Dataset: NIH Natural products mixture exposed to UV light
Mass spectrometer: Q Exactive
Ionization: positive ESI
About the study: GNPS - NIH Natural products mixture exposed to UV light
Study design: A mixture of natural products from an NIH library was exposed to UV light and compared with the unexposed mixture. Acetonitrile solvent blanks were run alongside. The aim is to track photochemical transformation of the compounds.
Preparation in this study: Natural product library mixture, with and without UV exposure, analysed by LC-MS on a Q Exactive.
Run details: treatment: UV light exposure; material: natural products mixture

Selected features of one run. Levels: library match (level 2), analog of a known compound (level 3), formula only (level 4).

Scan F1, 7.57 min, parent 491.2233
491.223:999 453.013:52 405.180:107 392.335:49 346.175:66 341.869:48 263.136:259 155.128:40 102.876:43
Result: Unknown.

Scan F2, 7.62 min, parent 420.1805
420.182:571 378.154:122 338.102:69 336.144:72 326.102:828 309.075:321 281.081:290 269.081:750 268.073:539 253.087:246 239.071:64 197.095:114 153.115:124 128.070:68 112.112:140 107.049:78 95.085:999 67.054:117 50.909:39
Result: Ion formula C25H26NO5+; adduct and structure open. Confidence 0.99.
Peak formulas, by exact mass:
- m/z 67.054 C5H7+
- m/z 95.085 C7H11+
- m/z 107.049 C7H7O+
- m/z 112.112 C7H14N+
- m/z 128.070 C6H10NO2+
- m/z 197.095 C14H13O+
- m/z 239.071 C15H11O3+
- m/z 268.073 C16H12O4+•
- m/z 269.081 C16H13O4+
- m/z 281.081 C17H13O4+
- m/z 309.075 C18H13O5+
- m/z 326.102 C18H16NO5+
- m/z 338.102 C19H16NO5+
- m/z 420.182 C25H26NO5+ precursor

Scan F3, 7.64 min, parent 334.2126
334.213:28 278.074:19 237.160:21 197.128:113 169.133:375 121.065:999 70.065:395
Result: Ion C18H28N3O3+, likely [M+H]+ of C18H27N3O3; structure open. Class: Carboxylic acids and derivatives. Confidence 0.99.
Ranked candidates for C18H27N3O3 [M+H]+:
- COc1ccccc1CNC(=O)C(NC(=O)C1CCCN1)C(C)C (in silico): 15%
- none of these: 85%
Peak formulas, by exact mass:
- m/z 70.065 C4H8N+
- m/z 121.065 C8H9O+
- m/z 169.133 C9H17N2O+
- m/z 197.128 C10H17N2O2+
- m/z 334.213 C18H28N3O3+ precursor

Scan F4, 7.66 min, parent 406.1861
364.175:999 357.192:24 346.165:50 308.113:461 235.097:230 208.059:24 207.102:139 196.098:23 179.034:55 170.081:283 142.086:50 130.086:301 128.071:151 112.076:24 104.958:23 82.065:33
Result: Ion formula C21H28NO7+; adduct and structure open. Class: Benzopyrans. Confidence 0.99.
Peak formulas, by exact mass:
- m/z 128.071 C6H10NO2+
- m/z 130.086 C6H12NO2+
- m/z 142.086 C7H12NO2+
- m/z 170.081 C8H12NO3+
- m/z 179.034 C9H7O4+
- m/z 207.102 C12H15O3+
- m/z 235.097 C13H15O4+
- m/z 308.113 C15H18NO6+
- m/z 346.165 C19H24NO5+
- m/z 364.175 C19H26NO6+

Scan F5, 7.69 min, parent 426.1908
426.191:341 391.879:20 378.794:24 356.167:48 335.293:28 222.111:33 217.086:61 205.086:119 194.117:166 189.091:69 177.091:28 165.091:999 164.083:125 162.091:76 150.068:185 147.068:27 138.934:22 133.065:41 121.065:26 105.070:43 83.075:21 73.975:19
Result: Ion C24H28NO6+, likely [M+H]+ of C24H27NO6; structure open. Class: Coumarins and derivatives. Confidence 0.99.
Peak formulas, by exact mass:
- m/z 105.070 C8H9+
- m/z 133.065 C9H9O+
- m/z 150.068 C9H10O2+•
- m/z 162.091 C10H12NO+
- m/z 164.083 C10H12O2+•
- m/z 165.091 C10H13O2+
- m/z 189.091 C12H13O2+
- m/z 194.117 C11H16NO2+
- m/z 205.086 C12H13O3+
- m/z 217.086 C13H13O3+
- m/z 426.191 C24H28NO6+ precursor

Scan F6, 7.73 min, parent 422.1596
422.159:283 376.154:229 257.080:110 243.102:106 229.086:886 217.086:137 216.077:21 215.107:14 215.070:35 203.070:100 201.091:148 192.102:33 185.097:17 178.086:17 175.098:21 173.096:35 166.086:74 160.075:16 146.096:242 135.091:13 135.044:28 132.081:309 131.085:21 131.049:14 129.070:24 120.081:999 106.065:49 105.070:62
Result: CC(Oc1ccc2c3c(c(=O)oc2c1)CCC3)C(=O)NC(Cc1ccccc1)C(=O)O or a close isomer (C24H23NO6, [M+H]+). Class: Carboxylic acids and derivatives. Confidence 0.92.
Ranked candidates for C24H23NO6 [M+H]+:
- CC(Oc1ccc2c3c(c(=O)oc2c1)CCC3)C(=O)NC(Cc1ccccc1)C(=O)O: 31%
- none of these: 69%
Peak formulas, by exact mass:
- m/z 105.070 C8H9+
- m/z 106.065 C7H8N+
- m/z 120.081 C8H10N+
- m/z 132.081 C9H10N+
- m/z 146.096 C10H12N+
- m/z 166.086 C9H12NO2+
- m/z 201.091 C13H13O2+
- m/z 203.070 C12H11O3+
- m/z 217.086 C13H13O3+
- m/z 229.086 C14H13O3+
- m/z 243.102 C15H15O3+
- m/z 257.080 C15H13O4+
- m/z 376.154 C23H22NO4+
- m/z 422.159 C24H24NO6+ precursor

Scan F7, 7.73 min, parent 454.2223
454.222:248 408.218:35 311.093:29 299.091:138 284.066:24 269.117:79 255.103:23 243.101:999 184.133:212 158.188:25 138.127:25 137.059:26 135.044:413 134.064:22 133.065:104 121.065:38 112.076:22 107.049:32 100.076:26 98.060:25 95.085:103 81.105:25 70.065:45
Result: Ion formula probably C26H32NO6+. Confidence 0.76.
Peak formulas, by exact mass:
- m/z 70.065 C4H8N+
- m/z 95.085 C7H11+
- m/z 133.065 C9H9O+
- m/z 135.044 C8H7O2+
- m/z 184.133 C10H18NO2+
- m/z 243.101 C15H15O3+
- m/z 269.117 C17H17O3+
- m/z 299.091 C17H15O5+
- m/z 454.222 C26H32NO6+ precursor

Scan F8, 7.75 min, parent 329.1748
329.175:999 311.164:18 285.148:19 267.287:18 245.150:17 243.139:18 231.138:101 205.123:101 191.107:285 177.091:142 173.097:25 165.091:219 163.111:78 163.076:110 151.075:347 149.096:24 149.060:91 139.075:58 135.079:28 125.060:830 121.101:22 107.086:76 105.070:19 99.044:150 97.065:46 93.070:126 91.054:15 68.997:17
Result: Ion formula C20H25O4+; adduct and structure open. Confidence 0.99.
Peak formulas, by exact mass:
- m/z 93.070 C7H9+
- m/z 97.065 C6H9O+
- m/z 99.044 C5H7O2+
- m/z 107.086 C8H11+
- m/z 125.060 C7H9O2+
- m/z 139.075 C8H11O2+
- m/z 149.060 C9H9O2+
- m/z 151.075 C9H11O2+
- m/z 163.076 C10H11O2+
- m/z 163.111 C11H15O+
- m/z 165.091 C10H13O2+
- m/z 177.091 C11H13O2+
- m/z 191.107 C12H15O2+
- m/z 205.123 C13H17O2+
- m/z 231.138 C15H19O2+
- m/z 329.175 C20H25O4+ precursor

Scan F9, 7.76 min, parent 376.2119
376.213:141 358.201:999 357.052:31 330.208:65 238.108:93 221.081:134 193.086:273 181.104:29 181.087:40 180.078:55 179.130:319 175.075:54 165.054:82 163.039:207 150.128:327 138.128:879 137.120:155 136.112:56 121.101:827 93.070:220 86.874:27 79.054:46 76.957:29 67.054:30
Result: Ion C21H30NO5+, likely [M+H]+ of C21H29NO5; structure open. Confidence 0.95.
Ranked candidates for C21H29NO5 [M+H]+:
- COc1cc(C(C)=O)ccc1OC(C)C(=O)N1CCC2(O)CCCCC2C1 (in silico): 13%
- none of these: 87%
Peak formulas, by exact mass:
- m/z 79.054 C6H7+
- m/z 93.070 C7H9+
- m/z 121.101 C9H13+
- m/z 136.112 C9H14N+
- m/z 138.128 C9H16N+
- m/z 150.128 C10H16N+
- m/z 163.039 C9H7O3+
- m/z 165.054 C9H9O3+
- m/z 175.075 C11H11O2+
- m/z 179.130 C11H17NO+•
- m/z 193.086 C11H13O3+
- m/z 221.081 C12H13O4+
- m/z 238.108 C12H16NO4+
- m/z 358.201 C21H28NO4+
- m/z 376.213 C21H30NO5+ precursor

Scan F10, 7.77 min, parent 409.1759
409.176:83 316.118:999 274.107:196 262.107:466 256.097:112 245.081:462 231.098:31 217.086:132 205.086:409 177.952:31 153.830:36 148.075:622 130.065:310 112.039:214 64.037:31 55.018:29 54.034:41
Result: Ion C23H25N2O5+, likely [M+H]+ of C23H24N2O5; structure open. Confidence 0.98.
Peak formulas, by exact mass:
- m/z 54.034 C3H4N+
- m/z 112.039 C5H6NO2+
- m/z 130.065 C9H8N+
- m/z 148.075 C9H10NO+
- m/z 205.086 C12H13O3+
- m/z 217.086 C13H13O3+
- m/z 245.081 C14H13O4+
- m/z 256.097 C15H14NO3+
- m/z 262.107 C14H16NO4+
- m/z 274.107 C15H16NO4+
- m/z 316.118 C17H18NO5+
- m/z 409.176 C23H25N2O5+ precursor

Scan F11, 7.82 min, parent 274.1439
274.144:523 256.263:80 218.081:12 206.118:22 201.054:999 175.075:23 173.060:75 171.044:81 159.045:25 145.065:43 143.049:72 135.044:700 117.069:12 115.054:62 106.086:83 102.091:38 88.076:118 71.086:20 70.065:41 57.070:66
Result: Putatively Piperlonguminine (C16H19NO3, [M+H]+): CC(C)CNC(=O)C=CC=Cc1ccc2c(c1)OCO2. Belongs to Organoheterocyclic compounds > Benzodioxoles.
Peak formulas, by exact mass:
- m/z 57.070 C4H9+ (*CC(C)C)
- m/z 115.054 C9H7+
- m/z 117.069 C9H9+
- m/z 135.044 C8H7O2+
- m/z 143.049 C10H7O+
- m/z 145.065 C10H9O+
- m/z 159.045 C10H7O2+
- m/z 171.044 C11H7O2+
- m/z 173.060 C11H9O2+ (*C=CC=Cc1ccc2c(c1)OCO2)
- m/z 175.075 C11H11O2+ (*C=CC=Cc1ccc2c(c1)OCO2)
- m/z 201.054 C12H9O3+ (*C(=O)C=CC=Cc1ccc2c(c1)OCO2)
- m/z 206.118 C12H16NO2+
- m/z 218.081 C12H12NO3+ (*NC(=O)C=CC=Cc1ccc2c(c1)OCO2)
- m/z 274.144 C16H20NO3+ precursor

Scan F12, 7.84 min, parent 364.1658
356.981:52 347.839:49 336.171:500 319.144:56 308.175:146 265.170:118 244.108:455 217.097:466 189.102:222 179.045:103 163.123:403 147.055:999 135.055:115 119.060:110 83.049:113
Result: C21H22N3O3+ fits the precursor and fragments; [M+H]+ of C21H21N3O3. Structure not assigned.
Peak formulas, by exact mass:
- m/z 83.049 C5H7O+
- m/z 119.060 C7H7N2+
- m/z 135.055 C7H7N2O+
- m/z 147.055 C8H7N2O+
- m/z 163.123 C10H15N2+
- m/z 179.045 C8H7N2O3+
- m/z 189.102 C11H13N2O+
- m/z 217.097 C12H13N2O2+
- m/z 244.108 C13H14N3O2+
- m/z 265.170 C18H21N2+
- m/z 308.175 C19H22N3O+
- m/z 319.144 C20H19N2O2+
- m/z 336.171 C20H22N3O2+

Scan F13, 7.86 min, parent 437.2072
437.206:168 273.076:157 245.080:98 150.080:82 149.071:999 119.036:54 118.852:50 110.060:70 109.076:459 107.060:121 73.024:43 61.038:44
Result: C25H28N2O5, [M+H]+: CCCc1cc(=O)oc2c3c(cc(OCC(=O)NCc4ccccn4)c12)OC(C)(C)CC3 or an isomer (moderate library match). (Phenylpropanoids and polyketides > Coumarins and derivatives).
Peak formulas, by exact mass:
- m/z 107.060 C6H7N2+
- m/z 109.076 C6H9N2+
- m/z 149.071 C8H9N2O+
- m/z 273.076 C15H13O5+
- m/z 437.206 C25H29N2O5+ precursor

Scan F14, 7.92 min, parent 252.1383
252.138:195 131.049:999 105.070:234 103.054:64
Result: Ion formula C17H18NO+; adduct and structure open. Class: Cinnamic acids and derivatives. Confidence 1.00.
Peak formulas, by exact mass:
- m/z 103.054 C8H7+
- m/z 105.070 C8H9+
- m/z 131.049 C9H7O+
- m/z 252.138 C17H18NO+ precursor

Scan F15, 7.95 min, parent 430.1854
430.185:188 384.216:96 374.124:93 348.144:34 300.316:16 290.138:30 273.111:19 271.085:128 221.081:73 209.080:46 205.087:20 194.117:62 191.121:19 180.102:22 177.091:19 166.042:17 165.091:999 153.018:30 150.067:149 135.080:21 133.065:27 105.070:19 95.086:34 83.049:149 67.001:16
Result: Level 3: C23H27NO7 | [M+H]+ | COc1ccc(CCNC(=O)COc2cc(O)c3c(c2)OC(C)(C)CC3=O)cc1OC or isomer. Belongs to Organoheterocyclic compounds / Benzopyrans.
Peak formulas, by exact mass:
- m/z 105.070 C8H9+
- m/z 133.065 C9H9O+
- m/z 135.080 C9H11O+
- m/z 150.067 C9H10O2+•
- m/z 153.018 C7H5O4+
- m/z 165.091 C10H13O2+
- m/z 177.091 C11H13O2+
- m/z 180.102 C10H14NO2+
- m/z 194.117 C11H16NO2+
- m/z 205.087 C12H13O3+
- m/z 209.080 C11H13O4+
- m/z 221.081 C12H13O4+
- m/z 374.124 C19H20NO7+
- m/z 430.185 C23H28NO7+ precursor

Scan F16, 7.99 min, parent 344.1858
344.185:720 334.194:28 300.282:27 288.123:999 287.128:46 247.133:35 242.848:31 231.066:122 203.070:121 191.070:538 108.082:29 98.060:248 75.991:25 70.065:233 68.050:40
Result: Ion formula C20H26NO4+; adduct and structure open. Class: Coumarins and derivatives. Confidence 0.99.
Peak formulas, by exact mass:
- m/z 68.050 C4H6N+
- m/z 70.065 C4H8N+
- m/z 98.060 C5H8NO+
- m/z 191.070 C11H11O3+
- m/z 203.070 C12H11O3+
- m/z 231.066 C13H11O4+
- m/z 287.128 C17H19O4+
- m/z 288.123 C16H18NO4+
- m/z 344.185 C20H26NO4+ precursor

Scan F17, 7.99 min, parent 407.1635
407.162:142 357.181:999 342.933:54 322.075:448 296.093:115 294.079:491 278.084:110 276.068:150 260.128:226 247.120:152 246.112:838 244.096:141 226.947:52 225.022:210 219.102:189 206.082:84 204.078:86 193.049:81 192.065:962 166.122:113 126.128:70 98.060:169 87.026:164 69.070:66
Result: Ion C20H27N2O5S+, likely [M+H]+ of C20H26N2O5S; structure open. Class: Isoindoles and derivatives. Confidence 0.93.
Ranked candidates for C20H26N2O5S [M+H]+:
- COc1ccc2c(c1OC)C(=O)N1C2S(=O)C(C)(C)C1C(=O)NC1CCCC1 (in silico): 13%
- none of these: 87%
Peak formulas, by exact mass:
- m/z 69.070 C5H9+
- m/z 87.026 C4H7S+
- m/z 98.060 C5H8NO+
- m/z 126.128 C8H16N+
- m/z 166.122 C10H16NO+
- m/z 192.065 C10H10NO3+
- m/z 193.049 C10H9O4+
- m/z 206.082 C11H12NO3+
- m/z 219.102 C13H15O3+
- m/z 225.022 C10H9O4S+
- m/z 244.096 C14H14NO3+
- m/z 246.112 C14H16NO3+
- m/z 247.120 C14H17NO3+•
- m/z 260.128 C15H18NO3+
- m/z 276.068 C14H14NO3S+
- m/z 278.084 C14H16NO3S+
- m/z 294.079 C14H16NO4S+
- m/z 322.075 C15H16NO5S+
- m/z 357.181 C20H25N2O4+
- m/z 407.162 C20H27N2O5S+ precursor

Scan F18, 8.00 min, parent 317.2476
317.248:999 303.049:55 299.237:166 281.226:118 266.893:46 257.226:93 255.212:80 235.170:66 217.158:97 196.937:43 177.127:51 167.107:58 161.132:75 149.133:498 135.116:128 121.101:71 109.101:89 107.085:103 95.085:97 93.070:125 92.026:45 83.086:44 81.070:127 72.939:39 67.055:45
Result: Ion formula C21H33O2+; adduct and structure open. Class: Steroids and steroid derivatives. Confidence 1.00.
Peak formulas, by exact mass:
- m/z 67.055 C5H7+
- m/z 81.070 C6H9+
- m/z 83.086 C6H11+
- m/z 93.070 C7H9+
- m/z 95.085 C7H11+
- m/z 107.085 C8H11+
- m/z 109.101 C8H13+
- m/z 121.101 C9H13+
- m/z 135.116 C10H15+
- m/z 149.133 C11H17+
- m/z 161.132 C12H17+
- m/z 167.107 C10H15O2+
- m/z 177.127 C12H17O+
- m/z 217.158 C15H21O+
- m/z 235.170 C15H23O2+
- m/z 257.226 C19H29+
- m/z 281.226 C21H29+
- m/z 299.237 C21H31O+
- m/z 317.248 C21H33O2+ precursor

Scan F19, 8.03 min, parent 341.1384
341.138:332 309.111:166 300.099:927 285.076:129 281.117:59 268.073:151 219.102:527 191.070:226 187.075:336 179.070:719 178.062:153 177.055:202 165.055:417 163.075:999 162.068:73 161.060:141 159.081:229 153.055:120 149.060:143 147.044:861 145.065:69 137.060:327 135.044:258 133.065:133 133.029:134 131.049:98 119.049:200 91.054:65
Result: Ion formula C20H21O5+; adduct and structure open. Confidence 1.00.
Peak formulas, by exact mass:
- m/z 91.054 C7H7+
- m/z 119.049 C8H7O+
- m/z 131.049 C9H7O+
- m/z 133.029 C8H5O2+
- m/z 133.065 C9H9O+
- m/z 135.044 C8H7O2+
- m/z 137.060 C8H9O2+
- m/z 145.065 C10H9O+
- m/z 147.044 C9H7O2+
- m/z 149.060 C9H9O2+
- m/z 153.055 C8H9O3+
- m/z 159.081 C11H11O+
- m/z 161.060 C10H9O2+
- m/z 163.075 C10H11O2+
- m/z 165.055 C9H9O3+
- m/z 177.055 C10H9O3+
- m/z 178.062 C10H10O3+•
- m/z 179.070 C10H11O3+
- m/z 187.075 C12H11O2+
- m/z 191.070 C11H11O3+
- m/z 219.102 C13H15O3+
- m/z 268.073 C16H12O4+•
- m/z 281.117 C18H17O3+
- m/z 285.076 C16H13O5+
- m/z 300.099 C17H16O5+•
- m/z 309.111 C19H17O4+
- m/z 341.138 C20H21O5+ precursor

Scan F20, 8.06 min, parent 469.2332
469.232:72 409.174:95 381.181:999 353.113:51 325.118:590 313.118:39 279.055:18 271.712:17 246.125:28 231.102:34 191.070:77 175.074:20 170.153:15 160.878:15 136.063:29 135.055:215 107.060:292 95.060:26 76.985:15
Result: Ion C26H33N2O6+, likely [M+H]+ of C26H32N2O6; structure open. Confidence 0.94.
Peak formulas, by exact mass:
- m/z 107.060 C6H7N2+
- m/z 135.055 C7H7N2O+
- m/z 191.070 C11H11O3+
- m/z 325.118 C18H17N2O4+
- m/z 353.113 C19H17N2O5+
- m/z 381.181 C22H25N2O4+
- m/z 469.232 C26H33N2O6+ precursor

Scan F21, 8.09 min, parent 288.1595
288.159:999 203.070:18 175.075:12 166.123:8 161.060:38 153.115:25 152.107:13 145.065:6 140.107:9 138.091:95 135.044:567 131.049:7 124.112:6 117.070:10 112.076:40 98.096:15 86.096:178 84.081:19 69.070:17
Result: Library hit: Piperanine; C17H21NO3; [M+H]+; O=C(C=CCCc1ccc2c(c1)OCO2)N1CCCCC1. (Organoheterocyclic compounds / Benzodioxoles).
Peak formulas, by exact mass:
- m/z 69.070 C5H9+
- m/z 84.081 C5H10N+ tetrahydropyridinium (piperidine type)
- m/z 86.096 C5H12N+ (*N1CCCCC1)
- m/z 98.096 C6H12N+
- m/z 112.076 C6H10NO+ (*C(=O)N1CCCCC1)
- m/z 117.070 C9H9+
- m/z 124.112 C8H14N+
- m/z 131.049 C9H7O+
- m/z 135.044 C8H7O2+ methylenedioxybenzyl or methoxybenzoyl
- m/z 138.091 C8H12NO+ (*C=CC(=O)N1CCCCC1)
- m/z 140.107 C8H14NO+ (*C=CC(=O)N1CCCCC1)
- m/z 145.065 C10H9O+
- m/z 152.107 C9H14NO+ (*CC=CC(=O)N1CCCCC1)
- m/z 161.060 C10H9O2+
- m/z 166.123 C10H16NO+ (*CCC=CC(=O)N1CCCCC1)
- m/z 175.075 C11H11O2+ (*C=CCCc1ccc2c(c1)OCO2)
- m/z 203.070 C12H11O3+ (*C(=O)C=CCCc1ccc2c(c1)OCO2)
- m/z 288.159 C17H22NO3+ precursor

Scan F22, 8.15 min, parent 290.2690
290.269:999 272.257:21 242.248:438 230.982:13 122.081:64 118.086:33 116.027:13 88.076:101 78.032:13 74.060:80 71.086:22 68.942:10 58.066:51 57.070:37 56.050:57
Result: Ion C16H36NO3+, likely [M+H]+ of C16H35NO3; structure open. Class: Organonitrogen compounds. Confidence 0.89.
Ranked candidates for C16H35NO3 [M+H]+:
- N,N-bis(2-hydroxyethyl)dodecan-1-amine oxide, CCCCCCCCCCCC[N+]([O-])(CCO)CCO: 49%
- none of these: 51%
Peak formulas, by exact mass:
- m/z 56.050 C3H6N+
- m/z 57.070 C4H9+
- m/z 58.066 C3H8N+
- m/z 71.086 C5H11+
- m/z 74.060 C3H8NO+
- m/z 88.076 C4H10NO+
- m/z 118.086 C5H12NO2+
- m/z 122.081 C4H12NO3+
- m/z 242.248 C15H32NO+
- m/z 290.269 C16H36NO3+ precursor
